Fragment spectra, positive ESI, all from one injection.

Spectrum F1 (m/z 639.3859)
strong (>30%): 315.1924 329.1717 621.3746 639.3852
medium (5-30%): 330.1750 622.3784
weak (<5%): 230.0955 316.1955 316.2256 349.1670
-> Ion C36H56NaO8+, likely [M+Na]+ of C36H56O8; structure open. RT 6.2 min.
Peak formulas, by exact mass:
  315.1924: C18H28NaO3+
  329.1717: C18H26NaO4+
  621.3746: C36H54NaO7+
  639.3852: C36H56NaO8+ precursor

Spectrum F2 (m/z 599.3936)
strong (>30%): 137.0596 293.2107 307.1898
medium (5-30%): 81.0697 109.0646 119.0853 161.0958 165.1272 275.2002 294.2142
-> Ion formula C36H55O7+; adduct and structure open. RT 6.3 min.
Peak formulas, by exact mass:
  81.0697: C6H9+
  109.0646: C7H9O+
  119.0853: C9H11+
  137.0596: C8H9O2+
  161.0958: C11H13O+
  165.1272: C11H17O+
  275.2002: C18H27O2+
  293.2107: C18H29O3+
  307.1898: C18H27O4+

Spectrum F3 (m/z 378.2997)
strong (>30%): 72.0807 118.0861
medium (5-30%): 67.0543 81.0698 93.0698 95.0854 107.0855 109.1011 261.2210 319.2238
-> Ion formula C23H40NO3+; adduct and structure open. Likely class: Carboxylic acids and derivatives. RT 6.5 min.
Peak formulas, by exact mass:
  67.0543: C5H7+
  72.0807: C4H10N+
  81.0698: C6H9+
  93.0698: C7H9+
  95.0854: C7H11+
  107.0855: C8H11+
  109.1011: C8H13+
  118.0861: C5H12NO2+
  261.2210: C18H29O+

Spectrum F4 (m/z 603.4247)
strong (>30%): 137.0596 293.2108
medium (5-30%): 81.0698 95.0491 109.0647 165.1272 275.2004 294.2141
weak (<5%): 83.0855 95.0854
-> Best ion formula, uncertain: C36H59O7+. RT 6.5 min.
Peak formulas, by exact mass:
  81.0698: C6H9+
  95.0491: C6H7O+
  109.0647: C7H9O+
  137.0596: C8H9O2+
  165.1272: C11H17O+
  275.2004: C18H27O2+
  293.2108: C18H29O3+

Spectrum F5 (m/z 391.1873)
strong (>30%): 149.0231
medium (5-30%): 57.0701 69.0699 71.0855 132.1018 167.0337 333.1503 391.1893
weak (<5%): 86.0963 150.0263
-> Ion formula C23H28NaO4+; adduct and structure open. Another ion of the same compound would help confirm this. RT 6.5 min.
Peak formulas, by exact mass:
  57.0701: C4H9+
  69.0699: C5H9+
  71.0855: C5H11+
  149.0231: C8H5O3+
  167.0337: C8H7O4+
  391.1893: C23H28NaO4+ precursor

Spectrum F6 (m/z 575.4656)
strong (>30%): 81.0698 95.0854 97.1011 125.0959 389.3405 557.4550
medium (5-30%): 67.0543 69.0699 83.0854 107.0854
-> Best ion formula, uncertain: C36H63O5+. Another ion of the same compound would help confirm this. RT 6.5 min.
Peak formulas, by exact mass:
  67.0543: C5H7+
  69.0699: C5H9+
  81.0698: C6H9+
  83.0854: C6H11+
  95.0854: C7H11+
  97.1011: C7H13+
  107.0854: C8H11+
  125.0959: C8H13O+
  389.3405: C26H45O2+
  557.4550: C36H61O4+

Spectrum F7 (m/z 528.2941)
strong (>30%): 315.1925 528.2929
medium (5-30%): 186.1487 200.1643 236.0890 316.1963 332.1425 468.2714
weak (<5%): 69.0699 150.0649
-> Ion C28H43NNaO7+, likely [M+Na]+ of C28H43NO7; structure open. RT 6.7 min.
Peak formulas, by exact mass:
  69.0699: C5H9+
  186.1487: C10H20NO2+
  200.1643: C11H22NO2+
  236.0890: C10H15NNaO4+
  315.1925: C18H28NaO3+
  468.2714: C26H39NNaO5+
  528.2929: C28H43NNaO7+ precursor
Candidates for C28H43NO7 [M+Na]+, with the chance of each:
  CC(=O)OC(C)C=CC(=O)NC1CC(C)C(CC=C(C)C=CC2OC(C)(C)CC3(CO3)C2O)OC1C, p=0.13
  none of these, p=0.87

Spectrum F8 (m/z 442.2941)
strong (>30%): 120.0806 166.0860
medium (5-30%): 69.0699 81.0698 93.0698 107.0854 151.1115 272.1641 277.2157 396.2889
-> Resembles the [M+H]+ spectrum of FA 18:3 amide of phenylalanine (m/z 426.3003); the precursor differs by +O. Ion C27H40NO4+, neutral C27H39NO4. Likely change: an extra oxygen (hydroxylated or oxidized form). The link is tentative. RT 6.9 min.
Peak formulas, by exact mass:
  69.0699: C5H9+
  81.0698: C6H9+
  93.0698: C7H9+
  107.0854: C8H11+
  120.0806: C8H10N+
  151.1115: C10H15O+
  166.0860: C9H12NO2+
  277.2157: C18H29O2+
  396.2889: C26H38NO2+

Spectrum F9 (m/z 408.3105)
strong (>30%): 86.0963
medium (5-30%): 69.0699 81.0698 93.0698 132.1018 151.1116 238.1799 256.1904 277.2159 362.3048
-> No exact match. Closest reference: FA 16:2 amide of leucine ([M+H]+ 366.3003), shifted by +42.0106 (+C2H2O). Ion C24H42NO4+, neutral C24H41NO4. The scaffold is a hypothesis. RT 6.9 min.
Peak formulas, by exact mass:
  69.0699: C5H9+
  81.0698: C6H9+
  86.0963: C5H12N+
  93.0698: C7H9+
  132.1018: C6H14NO2+
  151.1116: C10H15O+
  277.2159: C18H29O2+
  362.3048: C23H40NO2+

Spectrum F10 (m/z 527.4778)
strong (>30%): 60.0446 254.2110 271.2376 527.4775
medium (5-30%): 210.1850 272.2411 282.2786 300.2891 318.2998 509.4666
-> Best ion formula, uncertain: C31H63N2O4+. RT 7.1 min.
Peak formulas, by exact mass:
  60.0446: C2H6NO+
  210.1850: C13H24NO+
  254.2110: C15H28NO2+
  271.2376: C15H31N2O2+
  282.2786: C18H36NO+
  300.2891: C18H38NO2+
  318.2998: C18H40NO3+
  509.4666: C31H61N2O3+
  527.4775: C31H63N2O4+ precursor

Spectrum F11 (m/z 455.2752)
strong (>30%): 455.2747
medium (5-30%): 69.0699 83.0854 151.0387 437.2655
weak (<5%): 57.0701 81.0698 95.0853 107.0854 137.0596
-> Ion C26H40NaO5+, likely [M+Na]+ of C26H40O5; structure open. RT 7.1 min.
Peak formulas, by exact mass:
  57.0701: C4H9+
  69.0699: C5H9+
  81.0698: C6H9+
  83.0854: C6H11+
  95.0853: C7H11+
  107.0854: C8H11+
  137.0596: C8H9O2+
  151.0387: C8H7O3+
  437.2655: C26H38NaO4+
  455.2747: C26H40NaO5+ precursor

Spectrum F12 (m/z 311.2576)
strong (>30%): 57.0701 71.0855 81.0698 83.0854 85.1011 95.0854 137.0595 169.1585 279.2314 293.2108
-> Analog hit: 8-hydroxy-8-(3-octyloxiran-2-yl)octanoic acid | CCCCCCCCC1OC1C(O)CCCCCCC(=O)O | [M+H-H2O]+ | delta +14.0157 | +CH2. Ion formula C19H35O3+. The scaffold is a hypothesis. RT 7.2 min.
Peak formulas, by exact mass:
  57.0701: C4H9+
  71.0855: C5H11+
  81.0698: C6H9+
  83.0854: C6H11+
  85.1011: C6H13+
  95.0854: C7H11+
  169.1585: C11H21O+
  279.2314: C18H31O2+

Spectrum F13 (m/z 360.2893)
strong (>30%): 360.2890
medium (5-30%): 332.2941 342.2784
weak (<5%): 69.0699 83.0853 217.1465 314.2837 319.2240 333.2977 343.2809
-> Ion formula C23H38NO2+; adduct and structure open. RT 7.2 min.
Peak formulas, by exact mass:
  69.0699: C5H9+
  83.0853: C6H11+
  314.2837: C22H36N+
  332.2941: C22H38NO+
  342.2784: C23H36NO+
  360.2890: C23H38NO2+ precursor

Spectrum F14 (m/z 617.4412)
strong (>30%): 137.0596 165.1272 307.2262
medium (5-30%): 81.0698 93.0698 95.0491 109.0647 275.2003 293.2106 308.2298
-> Ion C37H61O7+, likely [M+H]+ of C37H60O7; structure open. RT 7.2 min.
Peak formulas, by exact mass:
  81.0698: C6H9+
  93.0698: C7H9+
  95.0491: C6H7O+
  109.0647: C7H9O+
  137.0596: C8H9O2+
  165.1272: C11H17O+
  275.2003: C18H27O2+
  293.2106: C18H29O3+
  307.2262: C19H31O3+

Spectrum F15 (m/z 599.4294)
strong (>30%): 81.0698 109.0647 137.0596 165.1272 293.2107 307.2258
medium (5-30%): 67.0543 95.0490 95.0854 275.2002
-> Ion formula C37H59O6+; adduct and structure open. Another ion of the same compound would help confirm this. RT 7.3 min.
Peak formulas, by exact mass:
  67.0543: C5H7+
  81.0698: C6H9+
  95.0490: C6H7O+
  95.0854: C7H11+
  109.0647: C7H9O+
  137.0596: C8H9O2+
  165.1272: C11H17O+
  275.2002: C18H27O2+
  293.2107: C18H29O3+
  307.2258: C19H31O3+

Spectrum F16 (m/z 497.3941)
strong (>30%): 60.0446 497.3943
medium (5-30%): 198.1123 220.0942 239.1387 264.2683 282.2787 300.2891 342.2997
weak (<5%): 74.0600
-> Level 4: C28H52N2O5 | [M+H]+. RT 7.3 min.
Peak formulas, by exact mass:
  60.0446: C2H6NO+
  74.0600: C3H8NO+
  198.1123: C10H16NO3+
  239.1387: C12H19N2O3+
  264.2683: C18H34N+
  282.2787: C18H36NO+
  300.2891: C18H38NO2+
  342.2997: C20H40NO3+
  497.3943: C28H53N2O5+ precursor

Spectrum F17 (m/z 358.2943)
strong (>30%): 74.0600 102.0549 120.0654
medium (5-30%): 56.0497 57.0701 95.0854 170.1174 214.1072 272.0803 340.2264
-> Tentative: Thr-C16:0 (C20H39NO4, [M+H]+), CCCCCCCCCCCCCCCC(=O)NC(C(=O)O)C(C)O, or a close isomer. Could also be CCCCCCCCCCCCCCCC(=O)NC(CCO)C(=O)O. RT 7.4 min.
Peak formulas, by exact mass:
  56.0497: C3H6N+
  57.0701: C4H9+
  74.0600: C3H8NO+
  95.0854: C7H11+
  102.0549: C4H8NO2+
  120.0654: C4H10NO3+

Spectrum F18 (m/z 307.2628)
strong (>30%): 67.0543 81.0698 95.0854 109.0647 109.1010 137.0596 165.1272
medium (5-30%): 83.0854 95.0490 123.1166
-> Ion formula C20H35O2+; adduct and structure open. RT 7.6 min.
Peak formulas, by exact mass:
  67.0543: C5H7+
  81.0698: C6H9+
  83.0854: C6H11+
  95.0490: C6H7O+
  95.0854: C7H11+
  109.0647: C7H9O+
  109.1010: C8H13+
  123.1166: C9H15+
  137.0596: C8H9O2+
  165.1272: C11H17O+

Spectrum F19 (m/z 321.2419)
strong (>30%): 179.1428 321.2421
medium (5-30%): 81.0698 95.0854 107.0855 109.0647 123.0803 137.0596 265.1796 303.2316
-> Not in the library, but it fragments like FA 18:3;O offset by +26.0157 = +C2H2. Likely C20H32O3, observed as [M+H]+. The formula is firmer than the structure. RT 7.7 min.
Peak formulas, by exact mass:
  81.0698: C6H9+
  95.0854: C7H11+
  107.0855: C8H11+
  109.0647: C7H9O+
  123.0803: C8H11O+
  179.1428: C12H19O+
  303.2316: C20H31O2+
  321.2421: C20H33O3+ precursor

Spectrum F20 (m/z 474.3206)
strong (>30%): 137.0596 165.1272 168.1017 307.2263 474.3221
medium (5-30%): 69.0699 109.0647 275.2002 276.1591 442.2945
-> Ion formula C28H44NO5+; adduct and structure open. RT 7.7 min.
Peak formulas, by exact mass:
  69.0699: C5H9+
  109.0647: C7H9O+
  137.0596: C8H9O2+
  165.1272: C11H17O+
  168.1017: C9H14NO2+
  275.2002: C18H27O2+
  276.1591: C16H22NO3+
  307.2263: C19H31O3+
  442.2945: C27H40NO4+
  474.3221: C28H44NO5+ precursor

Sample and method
Sample origin: Alternaria
Instrument: Q Exactive
Study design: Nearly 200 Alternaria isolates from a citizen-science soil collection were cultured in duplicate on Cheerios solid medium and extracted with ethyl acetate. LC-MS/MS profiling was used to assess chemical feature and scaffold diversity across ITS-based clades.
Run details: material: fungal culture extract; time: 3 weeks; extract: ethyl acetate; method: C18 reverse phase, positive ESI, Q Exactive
Title: Chemical and Genetic Fungal Diversity
Tags: LCMS, ALTERNARIA
